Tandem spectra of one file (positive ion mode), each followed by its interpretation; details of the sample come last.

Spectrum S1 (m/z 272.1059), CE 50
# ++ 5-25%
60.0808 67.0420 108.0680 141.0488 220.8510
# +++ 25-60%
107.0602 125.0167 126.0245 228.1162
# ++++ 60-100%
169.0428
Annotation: Composition C11H18N3O3S+; not identified further. Likely class: Carboxylic acids and derivatives. Estimated probability 1.00. Elutes at 6.9 min.
Assigned peaks: m/z 228.1162 C10H18N3OS+; m/z 169.0428 C7H9N2OS+; m/z 141.0488 C6H9N2S+; m/z 126.0245 C5H6N2S+•; m/z 125.0167 C5H5N2S+; m/z 107.0602 C6H7N2+; m/z 60.0808 C3H10N+

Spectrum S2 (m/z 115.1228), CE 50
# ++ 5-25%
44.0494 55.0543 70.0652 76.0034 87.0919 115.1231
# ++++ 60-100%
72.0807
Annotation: Ion C6H15N2+, likely [M+H]+ of C6H14N2; structure open. Estimated probability 0.74. Elutes at 6.9 min.
Assigned peaks: m/z 115.1231 C6H15N2+ (precursor); m/z 87.0919 C4H11N2+; m/z 72.0807 C4H10N+; m/z 70.0652 C4H8N+; m/z 55.0543 C4H7+; m/z 44.0494 C2H6N+
Possible structures for C6H14N2 [M+H]+ (probability): 2,4,5-trimethylimidazolidine, CC1NC(C)C(C)N1 (0.05); 2-methyl-1,3-diazepane, CC1NCCCCN1 (0.04); N'-ethenylbutane-1,4-diamine, C=CNCCCCN (0.04); 2-(aziridin-1-yl)-2-methylpropan-1-amine, CC(C)(CN)N1CC1 (0.03); none of these (0.84)

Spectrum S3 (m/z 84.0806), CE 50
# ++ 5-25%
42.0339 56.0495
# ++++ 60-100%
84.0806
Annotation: Composition C5H10N+; not identified further. Estimated probability 0.99. Elutes at 6.9 min.
Assigned peaks: m/z 84.0806 C5H10N+ (precursor); m/z 56.0495 C3H6N+; m/z 42.0339 C2H4N+

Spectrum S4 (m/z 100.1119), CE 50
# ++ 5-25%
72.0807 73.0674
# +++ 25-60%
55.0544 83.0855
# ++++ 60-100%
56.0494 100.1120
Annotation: Composition C6H14N+; not identified further. Estimated probability 1.00. Elutes at 6.9 min.
Assigned peaks: m/z 100.1120 C6H14N+ (precursor); m/z 83.0855 C6H11+; m/z 72.0807 C4H10N+; m/z 56.0494 C3H6N+; m/z 55.0544 C4H7+

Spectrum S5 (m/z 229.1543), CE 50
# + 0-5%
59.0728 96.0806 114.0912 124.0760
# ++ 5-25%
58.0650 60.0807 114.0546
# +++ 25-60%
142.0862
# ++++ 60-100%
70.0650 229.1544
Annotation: Composition C11H21N2O3+; not identified further. Estimated probability 0.99. Elutes at 6.9 min.
Assigned peaks: m/z 229.1544 C11H21N2O3+ (precursor); m/z 142.0862 C7H12NO2+; m/z 124.0760 C7H10NO+; m/z 114.0912 C6H12NO+; m/z 114.0546 C5H8NO2+; m/z 96.0806 C6H10N+; m/z 70.0650 C4H8N+; m/z 60.0807 C3H10N+; m/z 58.0650 C3H8N+
Possible structures for C11H20N2O3 [M]+ (probability): Tmap, CC(C(=O)N1CCCC1C(=O)[O-])[N+](C)(C)C (0.30); none of these (0.70)

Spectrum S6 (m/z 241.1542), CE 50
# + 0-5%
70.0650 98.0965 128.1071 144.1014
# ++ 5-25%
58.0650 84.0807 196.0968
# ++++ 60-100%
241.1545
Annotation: Composition C12H21N2O3+; not identified further. Estimated probability 1.00. Elutes at 6.9 min.
Assigned peaks: m/z 241.1545 C12H21N2O3+ (precursor); m/z 196.0968 C10H14NO3+; m/z 144.1014 C7H14NO2+; m/z 128.1071 C7H14NO+; m/z 98.0965 C6H12N+; m/z 84.0807 C5H10N+; m/z 70.0650 C4H8N+; m/z 58.0650 C3H8N+
Possible structures (probability): N,N-dimethyl-prolyl-proline, C[N+]1(C)CCCC1C(=O)N1CCCC1C(=O)O as [M]+ (0.30); CN(C)CCC=CC(=O)N1CCCC1C(=O)O as [M+H]+ (in silico) (0.03); none of these (0.67)

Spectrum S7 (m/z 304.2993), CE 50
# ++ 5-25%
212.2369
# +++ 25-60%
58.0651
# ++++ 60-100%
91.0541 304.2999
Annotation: Composition C21H38N+; not identified further. Estimated probability 1.00. Elutes at 6.9 min.
Assigned peaks: m/z 304.2999 C21H38N+ (precursor); m/z 212.2369 C14H30N+; m/z 91.0541 C7H7+; m/z 58.0651 C3H8N+

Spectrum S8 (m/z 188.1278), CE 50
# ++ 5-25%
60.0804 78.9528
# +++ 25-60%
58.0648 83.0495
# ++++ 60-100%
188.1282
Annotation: Ion C9H18NO3+, likely [M+H]+ of C9H17NO3; structure open. Estimated probability 0.91. Elutes at 6.9 min.
Assigned peaks: m/z 188.1282 C9H18NO3+ (precursor); m/z 83.0495 C5H7O+; m/z 60.0804 C3H10N+; m/z 58.0648 C3H8N+
Possible structures (probability): (5-carboxy-5-oxopentyl)-trimethylazanium, C[N+](C)(C)CCCCC(=O)C(=O)[O-] as [M+H]+ (in silico) (0.07); (5-carboxy-3-oxopentyl)-trimethylazanium, C[N+](C)(C)CCC(=O)CCC(=O)O as [M]+ (0.03); none of these (0.90)

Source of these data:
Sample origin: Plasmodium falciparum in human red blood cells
Acquired on: Thermo Orbitrap Exploris 240
Strain: PfD7-GFP
Time: 12 h
Material: red blood cells
Dose: 41 µM
Health: infected
Run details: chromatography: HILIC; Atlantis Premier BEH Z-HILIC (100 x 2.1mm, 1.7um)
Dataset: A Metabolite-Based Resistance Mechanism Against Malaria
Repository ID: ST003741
